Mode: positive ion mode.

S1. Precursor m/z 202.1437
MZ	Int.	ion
107.0856	15	C8H11+ (C2H9NO3 lost)
109.0649	6	C7H9O+ (C3H11NO2 lost)
111.0442	9	C6H7O2+ (C4H13NO lost)
121.1013	10	C9H13+ (CH7NO3 lost)
139.1119	11	C9H15O+ (CH5NO2 lost)
149.0963	20	C10H13O+ (2 H2O + NH3 lost)
153.0548	5
167.1068	100	C10H15O2+ (H2O + NH3 lost)
171.0654	6
185.0811	16
185.1174	23	C10H17O3+ (NH3 lost)
188.0015	5
C10H20NO3+; most likely C10H16O3 as [M+NH4]+. No structure assigned. Likely class: Lactones. It comes off at 712 s.
Possible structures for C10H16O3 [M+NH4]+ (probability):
CC(=O)CCCCC1CCC(=O)O1 (in silico): 17%
CC(=O)CCC1CC(=O)OC1(C)C: 3%
6,6-dimethyl-5-(2-oxopropyl)oxan-2-one, CC(=O)CC1CCC(=O)OC1(C)C: 3%
not listed: 77%

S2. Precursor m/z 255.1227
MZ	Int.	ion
109.0649	20	C7H9O+
121.1012	23	C9H13+
123.0806	32	C8H11O+
135.0807	24	C9H11O+
139.1120	27	C9H15O+
149.0597	19	C9H9O2+
149.0963	38	C10H13O+
151.0755	24	C9H11O2+
159.0806	26	C11H11O+ (C2H8O4 lost)
163.0755	24	C10H11O2+ (C3H8O3 lost)
163.1118	19	C11H15O+ (C2H4O4 lost)
167.1067	28	C10H15O2+ (C3H4O3 lost)
173.0965	23	C12H13O+ (CH6O4 lost)
177.0548	23	C10H9O3+ (C3H10O2 lost)
177.0912	69	C11H13O2+ (C2H6O3 lost)
181.0860	23	C10H13O3+ (C3H6O2 lost)
191.1068	94	C12H15O2+ (CH2O2 + H2O lost)
195.0655	32	C10H11O4+ (C3H8O lost)
195.1018	44	C11H15O3+ (C2H4O2 lost)
201.0912	33	C13H13O2+ (3 H2O lost)
205.0862	22	C12H13O3+ (CH6O2 lost)
209.0812	22	C11H13O4+ (C2H6O lost)
209.1174	67	C12H17O3+ (CH2O2 lost)
219.1019	77	C13H15O3+ (2 H2O lost)
223.0972	23	C12H15O4+ (CH4O lost)
223.9894	57
237.1125	100	C13H17O4+ (H2O lost)
255.1229	78	precursor
C13H19O5+; most likely C13H18O5 as [M+H]+. No structure assigned. It comes off at 713 s.

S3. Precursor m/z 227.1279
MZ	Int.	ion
93.0700	7	C7H9+
95.0492	29	C6H7O+
99.0441	40	C5H7O2+
107.0856	9	C8H11+
109.0649	8	C7H9O+
119.0856	6	C9H11+
121.0649	8	C8H9O+
121.1012	10	C9H13+
123.0805	12	C8H11O+
131.0857	12	C10H11+ (C2H8O4 lost)
133.0649	10	C9H9O+ (C3H10O3 lost)
139.0755	6	C8H11O2+ (C4H8O2 lost)
145.1014	13	C11H13+ (CH6O4 lost)
149.0599	10	C9H9O2+ (C3H10O2 lost)
149.0963	60	C10H13O+ (C2H6O3 lost)
153.0547	7	C8H9O3+ (C4H10O lost)
153.0912	6	C9H13O2+ (C3H6O2 lost)
163.1118	18	C11H15O+ (CH2O2 + H2O lost)
167.0704	24	C9H11O3+ (C3H8O lost)
167.1068	10	C10H15O2+ (C2H4O2 lost)
173.0963	16	C12H13O+ (3 H2O lost)
181.0860	14	C10H13O3+ (C2H6O lost)
181.1225	7	C11H17O2+ (CH2O2 lost)
191.1068	100	C12H15O2+ (2 H2O lost)
195.0657	14
209.0811	8
209.1174	65	C12H17O3+ (H2O lost)
227.1278	21	precursor
C12H19O4+; most likely C12H18O4 as [M+H]+. No structure assigned. It comes off at 715 s.

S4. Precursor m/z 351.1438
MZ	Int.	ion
157.1014	30	C12H13+
173.0963	31	C12H13O+
185.0961	28	C13H13O+
189.0913	28	C12H13O2+
199.1120	34	C14H15O+
201.0912	34	C13H13O2+
203.1068	30	C13H15O2+
213.0914	32	C14H13O2+
215.1066	31	C14H15O2+
217.1227	30	C14H17O2+
227.1070	43	C15H15O2+
231.1020	42	C14H15O3+
241.1226	40	C16H17O2+
243.1383	26	C16H19O2+
245.1174	42	C15H17O3+
255.1015	30	C16H15O3+ (C2H8O4 lost)
259.0962	44	C15H15O4+ (C3H8O3 lost)
259.1327	39	C16H19O3+ (C2H4O4 lost)
269.1171	41	C17H17O3+ (CH6O4 lost)
273.1113	40
287.0908	34	C16H15O5+ (C2H8O2 lost)
287.1276	85	C17H19O4+ (CH2O2 + H2O lost)
305.1007	53
305.1370	72
315.1219	69
319.1307	80
333.0974	43
333.1336	100	C18H21O6+ (H2O lost)
C18H23O7+; most likely C18H22O7 as [M+H]+. No structure assigned. It comes off at 716 s.

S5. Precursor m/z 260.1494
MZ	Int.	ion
95.0493	21	C6H7O+
107.0492	9	C7H7O+
133.1013	4	C10H13+
143.0703	5	C7H11O3+
151.0755	100	C9H11O2+
153.0547	15
154.1225	7	C9H16NO+
165.0911	6	C10H13O2+ (C2H9NO3 lost)
167.0704	79	C9H11O3+ (C3H11NO2 lost)
168.1021	5	C9H14NO2+ (C3H8O3 lost)
179.1071	9	C11H15O2+ (CH7NO3 lost)
185.0809	9	C9H13O4+ (C3H9NO lost)
186.1126	5	C9H16NO3+ (C3H6O2 lost)
186.1491	38	C10H20NO2+ (C2H2O3 lost)
197.1172	4	C11H17O3+ (CH5NO2 lost)
200.1280	4	C10H18NO3+ (C2H4O2 lost)
207.1018	5	C12H15O3+ (2 H2O + NH3 lost)
211.0967	45	C11H15O4+ (CH7NO lost)
225.1124	58	C12H17O4+ (H2O + NH3 lost)
243.1231	8	C12H19O5+ (NH3 lost)
Composition C12H22NO5+; not identified further. It comes off at 720 s.

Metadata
Source given for the study: environmental samples
Sample metadata: method: laboratory 24; material: algae extract 5% in marine DOM; extract: PPL solid-phase extraction
Data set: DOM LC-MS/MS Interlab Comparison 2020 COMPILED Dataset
